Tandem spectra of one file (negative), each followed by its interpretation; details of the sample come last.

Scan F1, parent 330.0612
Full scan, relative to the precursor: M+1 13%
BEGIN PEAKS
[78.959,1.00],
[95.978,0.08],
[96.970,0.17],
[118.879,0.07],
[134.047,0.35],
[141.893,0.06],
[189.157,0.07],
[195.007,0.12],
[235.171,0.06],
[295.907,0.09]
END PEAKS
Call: [M-H]- of C10H14N5O6P: Deoxyadenosine monophosphate, Nc1ncnc2c1ncn2C1CC(O)C(COP(=O)(O)O)O1, or an isomer much like it. Class: Purine nucleotides. Retention 10.8 min. CE 77.
Peak assignments: 78.959: O3P-; 96.970: H2O4P-; 134.047: C5H4N5-

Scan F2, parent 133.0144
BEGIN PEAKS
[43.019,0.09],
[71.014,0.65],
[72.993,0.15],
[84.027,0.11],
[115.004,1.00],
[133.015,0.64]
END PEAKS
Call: The ion is C4H5O5-. Retention 11.5 min. CE 77.
Peak assignments: 43.019: C2H3O- (loss of C2H2O4); 71.014: C3H3O2- (loss of CH2O3); 72.993: C2HO3- (loss of C2H4O2); 115.004: C4H3O4- (loss of H2O); 133.015: C4H5O5- precursor

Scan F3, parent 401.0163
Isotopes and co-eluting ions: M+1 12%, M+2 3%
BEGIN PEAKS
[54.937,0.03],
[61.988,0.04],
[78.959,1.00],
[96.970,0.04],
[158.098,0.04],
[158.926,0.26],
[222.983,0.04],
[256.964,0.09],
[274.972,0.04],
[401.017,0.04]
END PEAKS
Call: [M-H]- of TDP (C10H16N2O11P2); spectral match. Cc1cn(C2CC(O)C(COP(=O)(O)OP(=O)(O)O)O2)c(=O)[nH]c1=O Isomers are not excluded. Compound class: Nucleosides, nucleotides, and analogues / Pyrimidine nucleotides. Retention 12.1 min. CE 77.
Peak assignments: 78.959: O3P- metaphosphate; 96.970: H2O4P- dihydrogen phosphate; 401.017: C10H15N2O11P2- precursor

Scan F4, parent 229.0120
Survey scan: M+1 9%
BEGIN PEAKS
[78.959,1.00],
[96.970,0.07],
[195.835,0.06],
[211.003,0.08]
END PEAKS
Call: C5H10O8P-; most likely C5H11O8P as [M-H]-. No structure assigned. Retention 12.1 min. CE 77.
Chance of each structure for C5H11O8P [M-H]-: Ribulose 5-phosphate, O=C(CO)C(O)C(O)COP(=O)(O)O: 0.16; Ribose 5-phosphate, O=P(O)(O)OCC1OC(O)C(O)C1O: 0.08; ribose 1-phosphate, O=P(O)(O)OC1OC(CO)C(O)C1O: 0.05; other: 0.71
Peak assignments: 78.959: O3P-; 96.970: H2O4P-

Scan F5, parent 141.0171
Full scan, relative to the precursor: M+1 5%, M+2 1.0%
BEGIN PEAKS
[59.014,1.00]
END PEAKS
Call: The ion is C4H6NaO4-. This ion alone may not settle the call. Retention 12.1 min. CE 77.
Peak assignments: 59.014: C2H3O2- (loss of C2H3NaO2)

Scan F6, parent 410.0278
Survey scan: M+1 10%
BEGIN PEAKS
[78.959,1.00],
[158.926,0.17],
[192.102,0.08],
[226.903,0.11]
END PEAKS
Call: [M-H]- of C10H15N5O9P2: 2'-deoxyadenosine 5'-diphosphate, Nc1ncnc2c1ncn2C1CC(O)C(COP(=O)(O)OP(=O)(O)O)O1, or an isomer much like it. Retention 12.3 min. CE 77.
Chance of each structure for C10H15N5O9P2 [M-H]-: 2'-deoxyadenosine 5'-diphosphate, Nc1ncnc2c1ncn2C1CC(O)C(COP(=O)(O)OP(=O)(O)O)O1: 0.48; Nc1ncnc2c1ncn2C1OC(COP(=O)(O)OP(=O)(O)O)CC1O: 0.09; Nc1ncnc2c1ncn2C1CC(OP(=O)(O)OP(=O)(O)O)C(CO)O1: 0.09; Nc1ncnc2c1ncn2C1OC(COP(=O)(O)OP(=O)(O)O)C1CO: 0.04; COP(=O)(OC1OC(n2cnc3c(N)ncnc32)CC1O)OP(=O)(O)O: 0.04; other: 0.26
Peak assignments: 78.959: O3P-

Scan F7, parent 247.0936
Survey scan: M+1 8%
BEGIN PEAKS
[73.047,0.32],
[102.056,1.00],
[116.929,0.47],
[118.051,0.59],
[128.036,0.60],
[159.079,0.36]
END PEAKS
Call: The ion is C9H15N2O6-. Class: Carboxylic acids and derivatives. Retention 12.3 min. CE 77.
Peak assignments: 102.056: C4H8NO2-; 118.051: C4H8NO3-; 128.036: C5H6NO3-

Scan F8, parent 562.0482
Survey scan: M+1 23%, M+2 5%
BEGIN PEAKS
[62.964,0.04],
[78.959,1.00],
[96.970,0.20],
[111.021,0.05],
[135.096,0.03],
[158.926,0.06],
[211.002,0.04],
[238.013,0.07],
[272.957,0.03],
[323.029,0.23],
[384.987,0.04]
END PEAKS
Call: C15H22N3O16P2-; most likely C15H23N3O16P2 as [M-H]-. No structure assigned. Class: Pyrimidine nucleotides. Retention 12.3 min. CE 77.
Chance of each structure for C15H23N3O16P2 [M-H]-: UDP-4-deoxy-4-formamido-arabinopyranose, O=CNC1COC(OP(=O)(O)OP(=O)(O)OCC2OC(n3ccc(=O)[nH]c3=O)C(O)C2O)C(O)C1O: 0.15; other: 0.85
Peak assignments: 78.959: O3P-; 96.970: H2O4P-; 111.021: C4H3N2O2-; 211.002: C5H8O7P-; 238.013: C6H9NO7P-; 323.029: C9H12N2O9P-

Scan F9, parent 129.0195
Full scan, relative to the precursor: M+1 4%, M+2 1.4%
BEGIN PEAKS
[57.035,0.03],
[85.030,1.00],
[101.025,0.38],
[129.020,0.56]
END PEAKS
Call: C5H5O4-; most likely C5H6O4 as [M-H]-. No structure assigned. Retention 12.4 min. CE 77.
Chance of each structure for C5H6O4 [M-H]-: Citraconic acid, CC(=CC(=O)O)C(=O)O: 0.42; 2-methyl-3,4-dioxobutanoic acid, CC(C(=O)O)C(=O)C=O: 0.07; O=C1CCC(C(=O)O)O1: 0.04; 2,5-dioxopentanoic acid, O=CCCC(=O)C(=O)O: 0.04; other: 0.43
Peak assignments: 85.030: C4H5O2- (loss of CO2); 101.025: C4H5O3- (loss of CO); 129.020: C5H5O4- precursor

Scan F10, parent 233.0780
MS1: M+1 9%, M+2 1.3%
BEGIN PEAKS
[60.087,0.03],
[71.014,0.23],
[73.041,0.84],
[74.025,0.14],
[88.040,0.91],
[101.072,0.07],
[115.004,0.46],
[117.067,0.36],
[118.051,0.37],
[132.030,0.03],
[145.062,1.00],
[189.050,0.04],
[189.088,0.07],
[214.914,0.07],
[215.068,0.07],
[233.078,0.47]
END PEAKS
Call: The ion is C8H13N2O6-. Class: Carboxylic acids and derivatives. Retention 12.4 min. CE 77.
Peak assignments: 71.014: C3H3O2-; 73.041: C2H5N2O-; 74.025: C2H4NO2-; 88.040: C3H6NO2-; 101.072: C4H9N2O-; 115.004: C4H3O4-; 117.067: C4H9N2O2-; 118.051: C4H8NO3-; 145.062: C5H9N2O3- (loss of C3H4O3); 189.088: C7H13N2O4- (loss of CO2); 215.068: C8H11N2O5- (loss of H2O); 233.078: C8H13N2O6- precursor

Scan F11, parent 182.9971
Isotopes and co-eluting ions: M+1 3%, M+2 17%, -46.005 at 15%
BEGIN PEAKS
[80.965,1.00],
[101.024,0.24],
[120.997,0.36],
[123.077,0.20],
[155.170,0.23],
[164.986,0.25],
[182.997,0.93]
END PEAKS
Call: The ion is C4H7O6S-. Retention 12.5 min. CE 77.
Peak assignments: 80.965: HO3S-; 101.024: C4H5O3- (loss of H2O3S); 120.997: C3H5O3S- (loss of CH2O3); 164.986: C4H5O5S- (loss of H2O); 182.997: C4H7O6S- precursor

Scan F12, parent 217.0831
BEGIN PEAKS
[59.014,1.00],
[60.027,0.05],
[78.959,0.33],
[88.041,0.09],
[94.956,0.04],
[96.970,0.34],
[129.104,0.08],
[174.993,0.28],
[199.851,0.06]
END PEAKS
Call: C8H13N2O5-; most likely C8H14N2O5 as [M-H]-. No structure assigned. Class: Carboxylic acids and derivatives. Retention 12.7 min. CE 77.
Chance of each structure for C8H14N2O5 [M-H]-: Alanine glutamate, CC(N)C(=O)NC(CCC(=O)O)C(=O)O: 0.22; CC(=O)OCC(NC(=O)C(C)N)C(=O)O (in silico): 0.13; other: 0.65
Peak assignments: 59.014: C2H3O2-; 88.041: C3H6NO2-; 129.104: C6H13N2O- (loss of C2O4)

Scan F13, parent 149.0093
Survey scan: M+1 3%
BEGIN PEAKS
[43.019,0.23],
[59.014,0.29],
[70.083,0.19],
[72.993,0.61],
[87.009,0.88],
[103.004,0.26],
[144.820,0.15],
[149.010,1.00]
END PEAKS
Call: [M-H]- of Tartaric acid (C4H6O6); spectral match. OC(C(=O)O)C(O)C(=O)O Isomers are not excluded. Retention 13.5 min. CE 77.
Peak assignments: 43.019: C2H3O-; 59.014: C2H3O2- acetate or sugar cross-ring ion; 72.993: C2HO3- (loss of C2H4O3); 87.009: C3H3O3- (loss of CH2O3); 103.004: C3H3O4- (loss of CH2O2); 149.010: C4H5O6- precursor

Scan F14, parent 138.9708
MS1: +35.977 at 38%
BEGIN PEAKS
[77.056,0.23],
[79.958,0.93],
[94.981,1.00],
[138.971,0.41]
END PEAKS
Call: C2H3O5S-; most likely C2H4O5S as [M-H]-. No structure assigned. Class: Organic sulfonic acids and derivatives. Retention 13.5 min. CE 77.
Chance of each structure for C2H4O5S [M-H]-: Sulfoacetic acid, O=C(O)CS(=O)(=O)O: 0.49; carboxy methanesulfonate, CS(=O)(=O)OC(=O)O: 0.10; other: 0.41
Peak assignments: 94.981: CH3O3S- (loss of CO2); 138.971: C2H3O5S- precursor

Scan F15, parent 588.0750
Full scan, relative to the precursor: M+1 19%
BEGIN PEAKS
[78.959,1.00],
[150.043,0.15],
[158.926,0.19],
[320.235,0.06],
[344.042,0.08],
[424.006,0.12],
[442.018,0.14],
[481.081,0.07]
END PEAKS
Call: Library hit: GDP-L-fucose; C16H25N5O15P2; [M-H]-; CC1OC(OP(=O)(O)OP(=O)(O)OCC2OC(n3cnc4c(=O)[nH]c(N)nc43)C(O)C2O)C(O)C(O)C1O. No standard was run, so an isomer is possible. Retention 13.7 min. CE 77.
Peak assignments: 78.959: O3P-; 344.042: C8H16N3O8P2-; 442.018: C10H14N5O11P2-

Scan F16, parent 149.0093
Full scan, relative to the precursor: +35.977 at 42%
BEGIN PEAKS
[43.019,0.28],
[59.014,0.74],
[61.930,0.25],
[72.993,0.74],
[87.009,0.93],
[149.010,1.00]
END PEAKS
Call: The ion is C4H5O6-. Class: Organooxygen compounds. Retention 14.0 min. CE 77.
Peak assignments: 43.019: C2H3O-; 59.014: C2H3O2- (loss of C2H2O4); 72.993: C2HO3- (loss of C2H4O3); 87.009: C3H3O3- (loss of CH2O3); 149.010: C4H5O6- precursor

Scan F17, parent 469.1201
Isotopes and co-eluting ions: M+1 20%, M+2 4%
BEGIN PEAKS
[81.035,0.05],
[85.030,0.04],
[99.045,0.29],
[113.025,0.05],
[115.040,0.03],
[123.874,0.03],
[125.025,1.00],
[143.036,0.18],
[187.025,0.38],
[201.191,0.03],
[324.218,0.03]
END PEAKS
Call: Tentative composition C17H25O15-. Class: Organooxygen compounds. Retention 14.0 min. CE 77.
Peak assignments: 81.035: C5H5O-; 99.045: C5H7O2-; 113.025: C5H5O3-; 125.025: C6H5O3-; 143.036: C6H7O4-; 187.025: C7H7O6-

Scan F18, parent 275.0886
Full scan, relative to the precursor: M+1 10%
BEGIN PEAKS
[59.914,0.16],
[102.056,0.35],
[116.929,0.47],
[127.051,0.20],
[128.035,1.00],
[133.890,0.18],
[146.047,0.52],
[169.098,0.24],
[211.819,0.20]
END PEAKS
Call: The ion is C10H15N2O7-. Class: Carboxylic acids and derivatives. Retention 14.2 min. CE 77.
Peak assignments: 102.056: C4H8NO2-; 127.051: C5H7N2O2-; 128.035: C5H6NO3-; 146.047: C5H8NO4-; 169.098: C8H13N2O2-

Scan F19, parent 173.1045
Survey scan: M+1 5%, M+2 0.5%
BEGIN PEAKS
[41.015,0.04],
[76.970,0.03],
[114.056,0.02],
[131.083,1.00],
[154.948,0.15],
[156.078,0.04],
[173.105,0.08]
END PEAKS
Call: The ion is C6H13N4O2-. Class: Carboxylic acids and derivatives. Retention 14.3 min. CE 77.
Peak assignments: 131.083: C5H11N2O2- (loss of CH2N2); 173.105: C6H13N4O2- precursor

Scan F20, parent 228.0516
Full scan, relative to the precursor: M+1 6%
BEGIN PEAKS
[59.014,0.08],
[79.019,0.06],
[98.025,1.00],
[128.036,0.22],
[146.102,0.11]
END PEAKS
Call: C9H10NO6-; most likely C9H11NO6 as [M-H]-. No structure assigned. Retention 14.7 min. CE 77.
Peak assignments: 59.014: C2H3O2-; 79.019: C5H3O-; 98.025: C4H4NO2-; 128.036: C5H6NO3-

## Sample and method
Sample origin: Escherichia coli
Acquired on: Thermo Orbitrap Exploris 240
This injection: material: bacterial cell pellet; strain: clinical isolate; time: 4 h; dose: 4x MIC
Project: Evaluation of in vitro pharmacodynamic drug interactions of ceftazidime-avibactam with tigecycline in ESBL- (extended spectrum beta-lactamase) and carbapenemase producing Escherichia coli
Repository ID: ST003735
